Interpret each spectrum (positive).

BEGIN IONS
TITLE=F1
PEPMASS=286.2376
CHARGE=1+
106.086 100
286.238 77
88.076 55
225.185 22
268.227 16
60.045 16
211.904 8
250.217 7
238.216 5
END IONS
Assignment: Ion formula C16H32NO3+; adduct and structure open. Estimated probability 1.00. Retention 1.6 min.

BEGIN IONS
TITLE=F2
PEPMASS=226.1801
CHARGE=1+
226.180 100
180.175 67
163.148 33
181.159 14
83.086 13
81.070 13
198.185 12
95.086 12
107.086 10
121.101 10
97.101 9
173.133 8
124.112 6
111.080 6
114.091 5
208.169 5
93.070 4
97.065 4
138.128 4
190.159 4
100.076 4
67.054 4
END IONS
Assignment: Ion formula C13H24NO2+; adduct and structure open. Estimated probability 1.00. Retention 1.6 min.

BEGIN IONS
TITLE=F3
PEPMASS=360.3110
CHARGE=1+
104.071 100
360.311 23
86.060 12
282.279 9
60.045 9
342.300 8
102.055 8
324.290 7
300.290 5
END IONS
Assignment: Likely formula C20H41NO4 ([M+H]+, ion C20H42NO4+). Estimated probability 0.88. Retention 1.6 min.

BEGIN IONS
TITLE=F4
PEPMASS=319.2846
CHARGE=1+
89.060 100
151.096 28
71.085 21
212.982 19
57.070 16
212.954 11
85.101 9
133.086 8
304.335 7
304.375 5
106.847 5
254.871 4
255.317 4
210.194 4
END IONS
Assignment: C18H38O4, [M+H]+: Triethylene Glycol Monododecyl Ether or an isomer (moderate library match). CCCCCCCCCCCCOCCOCCOCCO Chain isomers are possible. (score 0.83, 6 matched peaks). Retention 0.7 min.

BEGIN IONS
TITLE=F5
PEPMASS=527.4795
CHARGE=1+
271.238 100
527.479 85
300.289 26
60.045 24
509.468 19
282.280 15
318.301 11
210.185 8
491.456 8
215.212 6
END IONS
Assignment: Likely formula C31H62N2O4 ([M+H]+, ion C31H63N2O4+). Estimated probability 0.74. Retention 1.5 min.

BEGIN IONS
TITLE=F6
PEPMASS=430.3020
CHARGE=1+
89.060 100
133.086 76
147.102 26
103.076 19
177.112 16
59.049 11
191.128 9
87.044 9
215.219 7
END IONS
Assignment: Likely formula C19H40O9 ([M+NH4]+, ion C19H44NO9+). Class: Organooxygen compounds. Estimated probability 0.99. Retention 1.5 min.

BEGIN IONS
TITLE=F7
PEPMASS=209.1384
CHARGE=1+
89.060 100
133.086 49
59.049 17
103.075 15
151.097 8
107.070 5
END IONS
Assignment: Ion formula C9H21O5+; adduct and structure open. Class: Organooxygen compounds. Estimated probability 1.00. Retention 1.6 min.

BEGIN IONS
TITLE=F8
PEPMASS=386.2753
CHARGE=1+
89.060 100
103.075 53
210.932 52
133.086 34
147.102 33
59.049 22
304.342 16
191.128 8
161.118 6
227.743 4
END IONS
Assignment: Likely formula C17H36O8 ([M+NH4]+, ion C17H40NO8+). Class: Organooxygen compounds. Estimated probability 0.95. Retention 1.5 min.

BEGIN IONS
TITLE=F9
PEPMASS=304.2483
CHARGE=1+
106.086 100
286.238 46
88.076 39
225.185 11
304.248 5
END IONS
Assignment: Likely formula C16H33NO4 ([M+H]+, ion C16H34NO4+). Class: Fatty Acyls. Estimated probability 0.99. Retention 1.6 min.
Ranked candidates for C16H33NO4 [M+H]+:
  0.11 O=C(CCCCCCCCCCCO)N(CCO)CCO (in silico)
  0.03 O=C(CCCCCCCCCCCO)OCCNCCO (in silico)
  0.86 something else

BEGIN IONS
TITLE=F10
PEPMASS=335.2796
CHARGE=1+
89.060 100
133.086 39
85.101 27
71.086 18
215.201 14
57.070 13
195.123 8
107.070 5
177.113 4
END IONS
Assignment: Likely formula C18H38O5 ([M+H]+, ion C18H39O5+). Class: Organooxygen compounds. Estimated probability 0.98. Retention 0.8 min.
Ranked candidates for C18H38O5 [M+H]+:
  0.54 2-[2-[2-(2-decoxyethoxy)ethoxy]ethoxy]ethanol, CCCCCCCCCCOCCOCCOCCOCCO
  0.46 something else

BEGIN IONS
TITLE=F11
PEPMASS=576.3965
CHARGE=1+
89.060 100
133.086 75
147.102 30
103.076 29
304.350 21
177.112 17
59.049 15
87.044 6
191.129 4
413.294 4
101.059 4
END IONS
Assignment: Likely formula C26H54O12 ([M+NH4]+, ion C26H58NO12+). Class: Organooxygen compounds. Estimated probability 0.97. Retention 1.6 min.
Ranked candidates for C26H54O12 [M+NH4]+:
  0.21 COCCOCCOCCOCCOCCOCCOCCOCCOCCOCCOCCOC(C)C
  0.09 CCCOCCOCCOCCOCCOCCOCCOCCOCCOCCOCCOCCOC
  0.04 CCCOCCOCCOCCOCC(COCCOCCOCCOC)OCCOCCOCCOC
  0.66 something else

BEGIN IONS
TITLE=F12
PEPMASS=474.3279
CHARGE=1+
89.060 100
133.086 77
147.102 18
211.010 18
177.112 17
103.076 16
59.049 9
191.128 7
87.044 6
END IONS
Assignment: Likely formula C21H44O10 ([M+NH4]+, ion C21H48NO10+). Class: Organooxygen compounds. Estimated probability 0.99. Retention 1.6 min.
Ranked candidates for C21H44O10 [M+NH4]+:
  0.12 CCOCCOCCOCCOCCOCCOCCOCCOCCOCCOC
  0.88 something else

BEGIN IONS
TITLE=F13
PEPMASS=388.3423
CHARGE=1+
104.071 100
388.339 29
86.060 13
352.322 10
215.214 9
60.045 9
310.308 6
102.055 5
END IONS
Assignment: Likely formula C22H45NO4 ([M+H]+, ion C22H46NO4+). Estimated probability 0.75. Retention 1.6 min.

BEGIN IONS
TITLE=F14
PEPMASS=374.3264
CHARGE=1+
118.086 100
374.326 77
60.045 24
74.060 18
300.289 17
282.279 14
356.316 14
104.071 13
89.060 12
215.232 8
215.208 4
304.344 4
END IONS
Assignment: Ion formula C21H44NO4+; adduct and structure open. Estimated probability 0.98. Retention 1.6 min.

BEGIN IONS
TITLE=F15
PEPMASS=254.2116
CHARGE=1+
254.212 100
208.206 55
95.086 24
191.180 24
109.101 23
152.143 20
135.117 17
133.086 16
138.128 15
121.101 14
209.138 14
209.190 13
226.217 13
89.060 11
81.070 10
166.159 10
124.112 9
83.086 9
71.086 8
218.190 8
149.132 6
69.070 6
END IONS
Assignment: Ion formula C15H28NO2+; adduct and structure open. Estimated probability 0.99. Retention 1.5 min.

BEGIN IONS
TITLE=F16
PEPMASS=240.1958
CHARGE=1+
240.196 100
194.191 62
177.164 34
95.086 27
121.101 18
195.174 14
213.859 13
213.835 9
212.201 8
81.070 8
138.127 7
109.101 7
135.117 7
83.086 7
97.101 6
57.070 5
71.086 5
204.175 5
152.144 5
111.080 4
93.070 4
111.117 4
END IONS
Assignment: Ion formula C14H26NO2+; adduct and structure open. Estimated probability 1.00. Retention 1.6 min.
Ranked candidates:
  0.11 14-amino-14-oxotetradecanoic acid, NC(=O)CCCCCCCCCCCCC(=O)O as [M+H-H2O]+ (in silico)
  0.09 azacyclopentadecane-2,15-dione, O=C1CCCCCCCCCCCCC(=O)N1 as [M+H]+
  0.05 13-cyanotridecanoic acid, N#CCCCCCCCCCCCCC(=O)O as [M+H]+
  0.75 something else

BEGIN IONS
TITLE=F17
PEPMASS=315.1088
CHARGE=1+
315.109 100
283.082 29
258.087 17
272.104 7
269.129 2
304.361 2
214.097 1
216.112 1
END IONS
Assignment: Likely formula C15H14N4O4 ([M+H]+, ion C15H15N4O4+). Class: Pteridines and derivatives. Estimated probability 0.92. Retention 1.6 min.

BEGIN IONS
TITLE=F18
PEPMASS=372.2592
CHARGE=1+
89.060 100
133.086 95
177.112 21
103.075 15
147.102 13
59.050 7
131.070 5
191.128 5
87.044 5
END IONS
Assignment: Likely formula C16H34O8 ([M+NH4]+, ion C16H38NO8+). Class: Organooxygen compounds. Estimated probability 0.95. Retention 1.6 min.
Ranked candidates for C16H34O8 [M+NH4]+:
  0.30 CCOCCOCCOCCOCCOCCOCCOCCO
  0.70 something else

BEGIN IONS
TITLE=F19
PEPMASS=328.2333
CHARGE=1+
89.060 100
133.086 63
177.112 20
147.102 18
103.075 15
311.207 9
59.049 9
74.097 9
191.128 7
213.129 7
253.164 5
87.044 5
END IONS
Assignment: Likely formula C14H30O7 ([M+NH4]+, ion C14H34NO7+). Class: Organooxygen compounds. Estimated probability 0.98. Retention 1.5 min.
Ranked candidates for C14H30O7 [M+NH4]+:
  0.10 OCCCOCCOCCOCCOCCOCCCO
  0.05 OCCCOCCCOCCOCCOCCOCCO (in silico)
  0.04 CC(O)COC(C)COCCOCCOCCOCCO (in silico)
  0.81 something else

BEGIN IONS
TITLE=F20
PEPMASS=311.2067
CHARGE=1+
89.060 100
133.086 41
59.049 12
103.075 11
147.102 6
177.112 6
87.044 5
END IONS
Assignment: Likely formula C14H30O7 ([M+H]+, ion C14H31O7+). Class: Organooxygen compounds. Estimated probability 0.99. Retention 1.5 min.
Ranked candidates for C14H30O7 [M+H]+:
  0.08 CC(O)COC(C)COCCOCCOCCOCCO (in silico)
  0.07 CC(CO)OCC(C)OCCOCCOCCOCCO (in silico)
  0.03 CC(O)COCCOCCOCCOCCOCC(C)O (in silico)
  0.82 something else

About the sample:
Species: Komagataella phaffii
Acquired on: Q Exactive HF
Preparation in this study: Yeast lipid extract; 2D LC with HILIC (BEH Amide) void volume passed to RP (HSS T3) column; Q Exactive HF, data-dependent MS/MS, positive mode.
Run details: material: yeast cells lipid extract; method: 2D HILIC-RP LC-MS/MS, positive mode, Q Exactive HF, data-dependent
Data set: Komagataella phaffii lipids 2D RP HILIC
